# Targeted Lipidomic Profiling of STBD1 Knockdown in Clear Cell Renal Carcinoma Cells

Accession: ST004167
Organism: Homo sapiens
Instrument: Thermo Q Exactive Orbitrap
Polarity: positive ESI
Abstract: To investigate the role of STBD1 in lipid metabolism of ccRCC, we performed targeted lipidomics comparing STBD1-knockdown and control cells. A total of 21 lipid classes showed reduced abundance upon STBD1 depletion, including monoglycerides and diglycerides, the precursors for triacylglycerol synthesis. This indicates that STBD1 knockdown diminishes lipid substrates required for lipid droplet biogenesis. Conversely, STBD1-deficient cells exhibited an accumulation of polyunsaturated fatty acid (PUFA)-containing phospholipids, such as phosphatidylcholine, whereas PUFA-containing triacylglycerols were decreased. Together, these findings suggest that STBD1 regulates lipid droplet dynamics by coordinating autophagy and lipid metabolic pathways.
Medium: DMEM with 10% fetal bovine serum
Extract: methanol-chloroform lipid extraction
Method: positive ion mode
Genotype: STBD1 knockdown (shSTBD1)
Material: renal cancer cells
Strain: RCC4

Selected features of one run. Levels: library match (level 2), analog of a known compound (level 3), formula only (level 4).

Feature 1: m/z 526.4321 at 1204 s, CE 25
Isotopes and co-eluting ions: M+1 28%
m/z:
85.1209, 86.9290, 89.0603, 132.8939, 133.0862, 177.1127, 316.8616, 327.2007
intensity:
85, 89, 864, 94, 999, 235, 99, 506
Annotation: C27H60NO8+; most likely C27H56O8 as [M+NH4]+. No structure assigned. Class: Organooxygen compounds. (p = 0.97).
Ranked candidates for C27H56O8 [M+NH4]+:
  CCCCCCCCCCCCCOCCOCCOCCOCCOCCOCCOCCO: 19%
  CCCCCCCCCCCC(C)OCCOCCOCCOCCOCCOCCOCCO (in silico): 10%
  other: 71%

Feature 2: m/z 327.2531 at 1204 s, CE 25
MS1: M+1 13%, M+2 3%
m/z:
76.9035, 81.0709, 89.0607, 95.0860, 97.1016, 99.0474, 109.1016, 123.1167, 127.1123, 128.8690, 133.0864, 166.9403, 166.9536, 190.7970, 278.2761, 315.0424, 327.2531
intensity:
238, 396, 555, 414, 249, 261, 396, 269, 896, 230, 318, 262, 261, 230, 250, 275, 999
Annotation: The ion is C19H35O4+. (p = 1.00).
Peak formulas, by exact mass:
  327.2531: C19H35O4+ (precursor)
  127.1123: C8H15O+
  123.1167: C9H15+
  109.1016: C8H13+
  97.1016: C7H13+
  95.0860: C7H11+
  81.0709: C6H9+

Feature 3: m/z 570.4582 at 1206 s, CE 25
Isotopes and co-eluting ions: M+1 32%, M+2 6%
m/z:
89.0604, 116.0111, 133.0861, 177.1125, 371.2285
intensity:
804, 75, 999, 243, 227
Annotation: C29H64NO9+; most likely C29H60O9 as [M+NH4]+. No structure assigned. Class: Organooxygen compounds. (p = 0.95).
Peak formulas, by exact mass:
  371.2285: C16H35O9+
  177.1125: C8H17O4+
  133.0861: C6H13O3+
  89.0604: C4H9O2+
Ranked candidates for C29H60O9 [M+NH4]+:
  CCCCCCCCCCCC(C)OCCOCCOCCOCCOCCOCCOCCOCCO: 26%
  CCCCCCCCCCCCCOCCOCCOCCOCCOCCOCCOCCOCCO: 14%
  CCCCCCCCCCC(CC)OCCOCCOCCOCCOCCOCCOCCOCCO (in silico): 4%
  CCCCCCC(CCCCCC)OCCOCCOCCOCCOCCOCCOCCOCCO (in silico): 3%
  other: 53%

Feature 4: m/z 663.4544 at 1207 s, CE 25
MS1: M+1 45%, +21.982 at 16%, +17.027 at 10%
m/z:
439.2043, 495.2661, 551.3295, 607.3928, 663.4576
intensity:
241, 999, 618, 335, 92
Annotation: Putatively Tris(2,4-di-tert-butylphenyl)phosphate (C42H63O4P, [M+H]+): CC(C)(C)c1ccc(OP(=O)(Oc2ccc(C(C)(C)C)cc2C(C)(C)C)Oc2ccc(C(C)(C)C)cc2C(C)(C)C)c(C(C)(C)C)c1. (Organic acids and derivatives > Organic phosphoric acids and derivatives).
Peak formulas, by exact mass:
  663.4576: C42H64O4P+ (precursor)
  607.3928: C38H56O4P+ loss of C4H8
  551.3295: C34H48O4P+
  439.2043: C26H32O4P+

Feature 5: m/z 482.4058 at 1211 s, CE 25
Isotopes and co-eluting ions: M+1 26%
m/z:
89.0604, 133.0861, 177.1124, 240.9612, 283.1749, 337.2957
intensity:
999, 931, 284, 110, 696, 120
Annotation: C25H56NO7+; most likely C25H52O7 as [M+NH4]+. No structure assigned. Class: Organooxygen compounds. (p = 0.93).
Ranked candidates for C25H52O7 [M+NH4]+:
  CCCCCCCCCCCCCOCCOCCOCCOCCOCCOCCO: 28%
  CCCCCCCCCCCC(C)OCCOCCOCCOCCOCCOCCO (in silico): 6%
  other: 66%

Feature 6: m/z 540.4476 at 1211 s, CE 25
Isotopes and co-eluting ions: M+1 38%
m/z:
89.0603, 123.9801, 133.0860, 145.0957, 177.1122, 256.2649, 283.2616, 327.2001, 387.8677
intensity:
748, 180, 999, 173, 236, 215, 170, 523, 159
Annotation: The ion is C28H62NO8+. Class: Organooxygen compounds. (p = 0.98).
Peak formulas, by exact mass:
  256.2649: C16H34NO+

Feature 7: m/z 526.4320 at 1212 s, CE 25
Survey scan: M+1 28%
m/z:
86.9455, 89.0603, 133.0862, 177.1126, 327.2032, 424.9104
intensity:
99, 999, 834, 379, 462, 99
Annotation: C27H60NO8+; most likely C27H56O8 as [M+NH4]+. No structure assigned. Class: Organooxygen compounds. (p = 0.98).
Peak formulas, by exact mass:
  327.2032: C14H31O8+
Ranked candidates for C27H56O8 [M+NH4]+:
  CCCCCCCCCCCCCOCCOCCOCCOCCOCCOCCOCCO: 19%
  CCCCCCCCCCCC(C)OCCOCCOCCOCCOCCOCCOCCO (in silico): 10%
  other: 71%

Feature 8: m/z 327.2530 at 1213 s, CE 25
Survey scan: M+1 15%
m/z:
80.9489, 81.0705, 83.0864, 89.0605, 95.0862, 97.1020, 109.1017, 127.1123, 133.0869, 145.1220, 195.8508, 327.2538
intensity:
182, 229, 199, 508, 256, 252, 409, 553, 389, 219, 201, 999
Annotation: The ion is C19H35O4+. (p = 1.00).
Peak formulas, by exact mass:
  327.2538: C19H35O4+ (precursor)
  127.1123: C8H15O+
  109.1017: C8H13+
  97.1020: C7H13+
  95.0862: C7H11+
  83.0864: C6H11+
  81.0705: C6H9+

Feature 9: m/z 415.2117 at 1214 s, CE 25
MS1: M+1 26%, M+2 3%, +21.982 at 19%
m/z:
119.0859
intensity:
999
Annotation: The ion is C24H31O6+. (p = 0.94).
Peak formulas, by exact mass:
  119.0859: C9H11+
Ranked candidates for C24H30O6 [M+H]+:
  Dimethyldibenzylidene sorbitol, Cc1ccc(C2OC3COC(c4ccc(C)c(C)c4)OC3C(C(O)CO)O2)cc1C: 12%
  CCc1ccc(C2OC3COC(c4ccc(CC)cc4)OC3C(C(O)CO)O2)cc1: 9%
  other: 79%

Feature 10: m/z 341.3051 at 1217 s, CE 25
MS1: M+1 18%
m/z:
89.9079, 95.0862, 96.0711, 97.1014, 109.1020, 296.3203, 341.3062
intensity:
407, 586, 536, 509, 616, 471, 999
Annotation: The ion is C21H41O3+. (p = 0.93).
Peak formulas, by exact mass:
  341.3062: C21H41O3+ (precursor)
  109.1020: C8H13+
  97.1014: C7H13+
  95.0862: C7H11+
Ranked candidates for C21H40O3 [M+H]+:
  Glycidyl stearate, CCCCCCCCCCCCCCCCCC(=O)OCC1CO1: 10%
  other: 90%

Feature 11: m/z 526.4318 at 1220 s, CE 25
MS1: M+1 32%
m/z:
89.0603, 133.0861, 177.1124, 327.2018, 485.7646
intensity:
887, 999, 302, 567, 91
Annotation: C27H60NO8+; most likely C27H56O8 as [M+NH4]+. No structure assigned. Class: Organooxygen compounds. (p = 0.98).
Peak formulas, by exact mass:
  327.2018: C14H31O8+
Ranked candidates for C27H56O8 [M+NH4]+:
  CCCCCCCCCCCCCOCCOCCOCCOCCOCCOCCOCCO: 19%
  CCCCCCCCCCCC(C)OCCOCCOCCOCCOCCOCCOCCO (in silico): 10%
  other: 71%

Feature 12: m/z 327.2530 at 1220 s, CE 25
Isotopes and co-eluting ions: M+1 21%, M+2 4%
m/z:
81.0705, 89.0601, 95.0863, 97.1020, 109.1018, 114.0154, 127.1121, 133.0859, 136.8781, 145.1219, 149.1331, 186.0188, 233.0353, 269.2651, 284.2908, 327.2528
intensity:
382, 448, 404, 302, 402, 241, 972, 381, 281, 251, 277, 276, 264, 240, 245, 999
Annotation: The ion is C19H35O4+. (p = 1.00).
Peak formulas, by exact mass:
  327.2528: C19H35O4+ (precursor)
  149.1331: C11H17+
  127.1121: C8H15O+
  109.1018: C8H13+
  97.1020: C7H13+
  95.0863: C7H11+
  81.0705: C6H9+

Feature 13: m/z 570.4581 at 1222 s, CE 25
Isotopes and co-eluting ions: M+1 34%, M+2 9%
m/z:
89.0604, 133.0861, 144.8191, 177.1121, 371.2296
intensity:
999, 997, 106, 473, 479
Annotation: C29H64NO9+; most likely C29H60O9 as [M+NH4]+. No structure assigned. Class: Organooxygen compounds. (p = 0.95).
Peak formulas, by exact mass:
  371.2296: C16H35O9+
  177.1121: C8H17O4+
  133.0861: C6H13O3+
  89.0604: C4H9O2+
Ranked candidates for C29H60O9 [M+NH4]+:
  CCCCCCCCCCCC(C)OCCOCCOCCOCCOCCOCCOCCOCCO: 26%
  CCCCCCCCCCCCCOCCOCCOCCOCCOCCOCCOCCOCCO: 14%
  CCCCCCCCCCC(CC)OCCOCCOCCOCCOCCOCCOCCOCCO (in silico): 4%
  CCCCCCC(CCCCCC)OCCOCCOCCOCCOCCOCCOCCOCCO (in silico): 3%
  other: 53%

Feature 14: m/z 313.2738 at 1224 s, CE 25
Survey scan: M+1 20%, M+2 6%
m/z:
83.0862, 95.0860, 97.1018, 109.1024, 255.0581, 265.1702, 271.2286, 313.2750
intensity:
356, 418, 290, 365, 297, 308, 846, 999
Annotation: The ion is C19H37O3+. (p = 1.00).
Peak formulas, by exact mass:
  313.2750: C19H37O3+ (precursor)
  271.2286: C16H31O3+ loss of C3H6
  109.1024: C8H13+
  97.1018: C7H13+
  95.0860: C7H11+
  83.0862: C6H11+

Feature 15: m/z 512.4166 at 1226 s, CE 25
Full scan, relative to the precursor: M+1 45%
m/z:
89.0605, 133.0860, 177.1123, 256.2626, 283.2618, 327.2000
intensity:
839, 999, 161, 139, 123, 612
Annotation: C26H58NO8+; most likely C26H54O8 as [M+NH4]+. No structure assigned. Class: Organooxygen compounds. (p = 0.96).
Peak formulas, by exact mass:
  177.1123: C8H17O4+
  133.0860: C6H13O3+
  89.0605: C4H9O2+
Ranked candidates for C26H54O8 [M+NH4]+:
  Dodecylheptaglycol, CCCCCCCCCCCCOCCOCCOCCOCCOCCOCCOCCO: 30%
  CCCCCCCCCCC(C)OCCOCCOCCOCCOCCOCCOCCO (in silico): 5%
  other: 65%

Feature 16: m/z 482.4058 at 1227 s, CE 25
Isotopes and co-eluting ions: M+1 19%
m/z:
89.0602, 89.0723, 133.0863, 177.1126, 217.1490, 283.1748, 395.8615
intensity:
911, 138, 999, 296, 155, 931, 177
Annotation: C25H56NO7+; most likely C25H52O7 as [M+NH4]+. No structure assigned. Class: Organooxygen compounds. (p = 0.92).
Ranked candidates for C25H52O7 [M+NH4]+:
  CCCCCCCCCCCCCOCCOCCOCCOCCOCCOCCO: 28%
  CCCCCCCCCCCC(C)OCCOCCOCCOCCOCCOCCO (in silico): 6%
  other: 66%

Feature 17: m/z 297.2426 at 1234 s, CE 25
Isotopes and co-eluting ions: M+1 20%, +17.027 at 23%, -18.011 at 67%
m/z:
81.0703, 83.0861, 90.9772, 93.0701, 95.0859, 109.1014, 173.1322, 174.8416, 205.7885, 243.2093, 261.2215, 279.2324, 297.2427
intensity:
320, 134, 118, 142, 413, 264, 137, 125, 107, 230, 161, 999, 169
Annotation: The ion is C18H33O3+. (p = 1.00).
Peak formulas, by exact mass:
  297.2427: C18H33O3+ (precursor)
  279.2324: C18H31O2+ loss of H2O
  109.1014: C8H13+
  95.0859: C7H11+
  93.0701: C7H9+
  83.0861: C6H11+
  81.0703: C6H9+

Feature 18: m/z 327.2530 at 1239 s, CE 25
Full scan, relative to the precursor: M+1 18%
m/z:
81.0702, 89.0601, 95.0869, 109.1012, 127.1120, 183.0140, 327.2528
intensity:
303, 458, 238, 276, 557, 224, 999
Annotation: The ion is C19H35O4+. (p = 1.00).
Peak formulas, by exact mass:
  327.2528: C19H35O4+ (precursor)
  127.1120: C8H15O+
  109.1012: C8H13+
  95.0869: C7H11+
  81.0702: C6H9+

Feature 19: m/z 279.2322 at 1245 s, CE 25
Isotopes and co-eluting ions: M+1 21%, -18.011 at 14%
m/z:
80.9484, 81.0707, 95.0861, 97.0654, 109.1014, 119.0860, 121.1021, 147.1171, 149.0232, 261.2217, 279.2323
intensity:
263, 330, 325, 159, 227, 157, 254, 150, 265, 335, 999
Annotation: The ion is C18H31O2+. (p = 1.00).
Peak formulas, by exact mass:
  279.2323: C18H31O2+ (precursor)
  261.2217: C18H29O+ loss of H2O
  147.1171: C11H15+
  121.1021: C9H13+
  119.0860: C9H11+
  109.1014: C8H13+
  97.0654: C6H9O+
  95.0861: C7H11+
  81.0707: C6H9+

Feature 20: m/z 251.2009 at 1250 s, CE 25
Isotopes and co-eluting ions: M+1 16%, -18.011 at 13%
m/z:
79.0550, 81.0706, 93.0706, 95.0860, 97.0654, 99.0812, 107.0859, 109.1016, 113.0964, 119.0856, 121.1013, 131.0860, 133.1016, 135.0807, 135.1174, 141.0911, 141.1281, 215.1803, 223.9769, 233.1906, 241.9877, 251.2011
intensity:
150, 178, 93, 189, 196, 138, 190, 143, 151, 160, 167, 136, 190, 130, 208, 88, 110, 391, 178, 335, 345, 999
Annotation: The ion is C16H27O2+. (p = 0.91).
Peak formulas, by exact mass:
  251.2011: C16H27O2+ (precursor)
  233.1906: C16H25O+ loss of H2O
  215.1803: C16H23+ loss of 2 H2O
  141.1281: C9H17O+
  141.0911: C8H13O2+
  135.1174: C10H15+
  135.0807: C9H11O+
  133.1016: C10H13+
  131.0860: C10H11+
  121.1013: C9H13+
  119.0856: C9H11+
  113.0964: C7H13O+
  109.1016: C8H13+
  107.0859: C8H11+
  99.0812: C6H11O+
  97.0654: C6H9O+
  95.0860: C7H11+
  93.0706: C7H9+
  81.0706: C6H9+
  79.0550: C6H7+

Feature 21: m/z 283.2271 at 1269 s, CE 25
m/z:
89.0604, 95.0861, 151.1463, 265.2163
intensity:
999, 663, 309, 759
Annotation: The ion is C17H31O3+. (p = 0.91).
Peak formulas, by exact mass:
  95.0861: C7H11+

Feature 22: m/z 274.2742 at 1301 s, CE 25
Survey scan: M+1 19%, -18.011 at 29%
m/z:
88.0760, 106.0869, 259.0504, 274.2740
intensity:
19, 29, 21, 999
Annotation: The ion is C16H36NO2+. (p = 1.00).
Peak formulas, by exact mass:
  274.2740: C16H36NO2+ (precursor)
  106.0869: C4H12NO2+
  88.0760: C4H10NO+
Ranked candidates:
  Palmitic acid, CCCCCCCCCCCCCCCC(=O)O as [M+NH4]+: 30%
  Lauryldiethanolamine, CCCCCCCCCCCCN(CCO)CCO as [M+H]+: 8%
  other: 62%

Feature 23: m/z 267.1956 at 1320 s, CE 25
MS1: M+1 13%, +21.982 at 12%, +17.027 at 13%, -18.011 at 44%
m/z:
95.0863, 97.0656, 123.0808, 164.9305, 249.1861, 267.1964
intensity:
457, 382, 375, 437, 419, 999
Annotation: The ion is C16H27O3+. (p = 0.96).
Peak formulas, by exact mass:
  267.1964: C16H27O3+ (precursor)
  249.1861: C16H25O2+ loss of H2O
  123.0808: C8H11O+
  97.0656: C6H9O+
  95.0863: C7H11+

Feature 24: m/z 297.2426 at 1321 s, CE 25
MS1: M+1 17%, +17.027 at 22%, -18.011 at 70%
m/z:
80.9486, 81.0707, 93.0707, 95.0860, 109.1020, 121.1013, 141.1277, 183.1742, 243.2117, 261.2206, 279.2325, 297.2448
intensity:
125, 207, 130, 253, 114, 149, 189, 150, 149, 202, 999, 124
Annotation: The ion is C18H33O3+. (p = 1.00).
Peak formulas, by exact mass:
  297.2448: C18H33O3+ (precursor)
  279.2325: C18H31O2+ loss of H2O
  243.2117: C18H27+ loss of 3 H2O
  141.1277: C9H17O+
  121.1013: C9H13+
  109.1020: C8H13+
  95.0860: C7H11+
  93.0707: C7H9+
  81.0707: C6H9+

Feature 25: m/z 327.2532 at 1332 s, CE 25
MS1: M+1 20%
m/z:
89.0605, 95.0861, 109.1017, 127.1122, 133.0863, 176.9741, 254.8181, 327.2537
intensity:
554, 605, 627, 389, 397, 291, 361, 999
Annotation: The ion is C19H35O4+. (p = 1.00).
Peak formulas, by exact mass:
  327.2537: C19H35O4+ (precursor)
  127.1122: C8H15O+
  109.1017: C8H13+
  95.0861: C7H11+
